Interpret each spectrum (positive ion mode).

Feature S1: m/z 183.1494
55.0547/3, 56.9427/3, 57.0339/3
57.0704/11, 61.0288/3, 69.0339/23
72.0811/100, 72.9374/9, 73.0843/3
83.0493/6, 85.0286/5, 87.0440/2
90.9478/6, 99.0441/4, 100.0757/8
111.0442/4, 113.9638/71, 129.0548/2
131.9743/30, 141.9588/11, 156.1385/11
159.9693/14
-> C10H19N2O+; most likely C10H18N2O as [M+H]+. No structure assigned. It comes off at 2.6 min.
Peak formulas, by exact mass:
- 57.0704 C4H9+
- 69.0339 C4H5O+
- 72.0811 C4H10N+
- 83.0493 C5H7O+
- 100.0757 C5H10NO+ loss of C5H9N
- 156.1385 C9H18NO+ loss of HCN

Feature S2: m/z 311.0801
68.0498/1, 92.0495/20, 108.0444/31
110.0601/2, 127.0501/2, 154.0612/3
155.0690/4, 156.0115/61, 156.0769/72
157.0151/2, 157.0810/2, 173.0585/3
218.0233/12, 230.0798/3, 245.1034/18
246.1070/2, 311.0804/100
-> [M+H]+ of Sulfadimethoxine (C12H14N4O4S); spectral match. COc1cc(NS(=O)(=O)c2ccc(N)cc2)nc(OC)n1 Ambiguous: Sulfadoxine (COc1ncnc(NS(=O)(=O)c2ccc(N)cc2)c1OC) fits too. It comes off at 2.6 min.
Peak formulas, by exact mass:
- 92.0495 C6H6N+
- 108.0444 C6H6NO+
- 110.0601 C6H8NO+
- 127.0501 C5H7N2O2+
- 154.0612 C6H8N3O2+
- 156.0115 C6H6NO2S+
- 156.0769 C6H10N3O2+
- 218.0233 C6H8N3O4S+ loss of C6H7N
- 245.1034 C12H13N4O2+ loss of H2O2S
- 311.0804 precursor

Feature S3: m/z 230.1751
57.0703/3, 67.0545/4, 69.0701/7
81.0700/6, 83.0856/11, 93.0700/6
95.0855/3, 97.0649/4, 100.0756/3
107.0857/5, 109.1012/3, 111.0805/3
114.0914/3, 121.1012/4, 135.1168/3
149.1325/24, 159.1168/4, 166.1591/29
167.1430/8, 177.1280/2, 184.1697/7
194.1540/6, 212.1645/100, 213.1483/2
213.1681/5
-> C12H24NO3+; most likely C12H23NO3 as [M+H]+. No structure assigned. It comes off at 2.8 min.
Peak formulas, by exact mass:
- 69.0701 C5H9+
- 81.0700 C6H9+
- 83.0856 C6H11+
- 93.0700 C7H9+
- 97.0649 C6H9O+
- 107.0857 C8H11+
- 121.1012 C9H13+
- 149.1325 C11H17+ loss of CH7NO3
- 166.1591 C11H20N+ loss of CH2O2 + H2O
- 167.1430 C11H19O+ loss of CH5NO2
- 184.1697 C11H22NO+ loss of CH2O2
- 194.1540 C12H20NO+ loss of 2 H2O
- 212.1645 C12H22NO2+ loss of H2O
Chance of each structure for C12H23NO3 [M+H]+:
- 12-amino-12-oxododecanoic acid, NC(=O)CCCCCCCCCCC(=O)O (in silico), p=0.21
- other, p=0.79

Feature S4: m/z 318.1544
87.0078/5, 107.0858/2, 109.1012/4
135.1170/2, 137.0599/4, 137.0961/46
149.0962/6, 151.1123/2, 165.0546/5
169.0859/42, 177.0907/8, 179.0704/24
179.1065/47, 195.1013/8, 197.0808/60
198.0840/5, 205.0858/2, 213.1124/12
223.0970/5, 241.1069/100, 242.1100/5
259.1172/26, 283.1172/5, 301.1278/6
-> C14H24NO7+; most likely C14H20O7 as [M+NH4]+. No structure assigned. It comes off at 2.7 min.
Peak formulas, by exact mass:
- 87.0078 C3H3O3+
- 109.1012 C8H13+
- 137.0599 C8H9O2+
- 137.0961 C9H13O+
- 149.0962 C10H13O+
- 165.0546 C9H9O3+
- 169.0859 C9H13O3+
- 177.0907 C11H13O2+
- 179.1065 C11H15O2+
- 195.1013 C11H15O3+
- 197.0808 C10H13O4+
- 213.1124 C11H17O4+
- 223.0970 C12H15O4+ loss of C2H9NO3
- 241.1069 C12H17O5+ loss of C2H7NO2
- 259.1172 C12H19O6+ loss of C2H5NO
- 283.1172 C14H19O6+ loss of H2O + NH3
- 301.1278 C14H21O7+ loss of NH3

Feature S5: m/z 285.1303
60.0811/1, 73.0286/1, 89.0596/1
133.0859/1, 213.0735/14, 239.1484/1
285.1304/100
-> Unknown. It comes off at 2.8 min.

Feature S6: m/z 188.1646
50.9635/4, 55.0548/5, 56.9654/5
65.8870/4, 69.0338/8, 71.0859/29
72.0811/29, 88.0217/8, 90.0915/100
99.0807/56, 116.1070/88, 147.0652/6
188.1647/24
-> C10H22NO2+; most likely C10H21NO2 as [M+H]+. No structure assigned. It comes off at 2.6 min.
Peak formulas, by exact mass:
- 55.0548 C4H7+
- 69.0338 C4H5O+
- 71.0859 C5H11+
- 72.0811 C4H10N+
- 90.0915 C4H12NO+ loss of C6H10O
- 99.0807 C6H11O+ loss of C4H11NO
- 116.1070 C6H14NO+ loss of C4H8O
- 188.1647 precursor
Chance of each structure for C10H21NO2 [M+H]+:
- N-(1-hydroxy-2-methylpropan-2-yl)hexanamide, CCCCCC(=O)NC(C)(C)CO, p=0.18
- (2-amino-2-methylpropyl) hexanoate, CCCCCC(=O)OCC(C)(C)N, p=0.03
- other, p=0.79

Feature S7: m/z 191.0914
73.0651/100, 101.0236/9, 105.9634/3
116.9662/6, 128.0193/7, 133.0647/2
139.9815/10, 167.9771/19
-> Composition C8H15O5+; not identified further. It comes off at 2.8 min.
Peak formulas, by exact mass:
- 73.0651 C4H9O+
- 101.0236 C4H5O3+ loss of C4H10O2
Chance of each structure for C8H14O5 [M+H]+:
- 4-(4-hydroxybutoxy)-4-oxobutanoic acid, O=C(O)CCC(=O)OCCCCO, p=0.30
- 4-(3-methoxypropoxymethyl)-1,3-dioxolan-2-one, COCCCOCC1COC(=O)O1, p=0.03
- 4-(2-hydroxybutoxy)-4-oxobutanoic acid, CCC(O)COC(=O)CCC(=O)O (in silico), p=0.03
- other, p=0.64

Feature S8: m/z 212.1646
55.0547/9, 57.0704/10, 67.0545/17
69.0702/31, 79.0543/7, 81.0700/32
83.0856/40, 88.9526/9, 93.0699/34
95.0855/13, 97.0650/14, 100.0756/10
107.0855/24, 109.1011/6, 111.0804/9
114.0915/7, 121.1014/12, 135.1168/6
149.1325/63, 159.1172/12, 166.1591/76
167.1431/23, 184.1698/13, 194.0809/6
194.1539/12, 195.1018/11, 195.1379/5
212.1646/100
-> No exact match. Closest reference: Dodecanedioic acid, O=C(O)CCCCCCCCCCC(=O)O ([M+H-H2O]+ 213.1485), shifted by -0.9840 (+HN -O). 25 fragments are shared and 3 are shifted. That gives C12H22NO2+. The scaffold is a hypothesis. Possibly an in-source product of S3. It comes off at 2.8 min.
Peak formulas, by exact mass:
- 55.0547 C4H7+
- 57.0704 C4H9+
- 67.0545 C5H7+
- 69.0702 C5H9+
- 79.0543 C6H7+
- 81.0700 C6H9+
- 83.0856 C6H11+
- 93.0699 C7H9+
- 95.0855 C7H11+
- 97.0650 C6H9O+
- 107.0855 C8H11+
- 109.1011 C8H13+
- 111.0804 C7H11O+
- 114.0915 C6H12NO+ loss of C6H10O
- 121.1014 C9H13+ loss of C3H9NO2
- 135.1168 C10H15+ loss of C2H7NO2
- 149.1325 C11H17+ loss of CH5NO2
- 159.1172 C12H15+ loss of 2 H2O + NH3
- 166.1591 C11H20N+ loss of CH2O2
- 167.1431 C11H19O+ loss of CH3NO
- 212.1646 precursor

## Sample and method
Source given for the study: environmental samples
Acquired on: Q Exactive
Preparation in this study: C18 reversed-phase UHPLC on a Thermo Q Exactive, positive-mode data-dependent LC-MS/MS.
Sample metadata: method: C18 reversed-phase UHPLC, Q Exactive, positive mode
Data set: EMP 500 Metabolomics
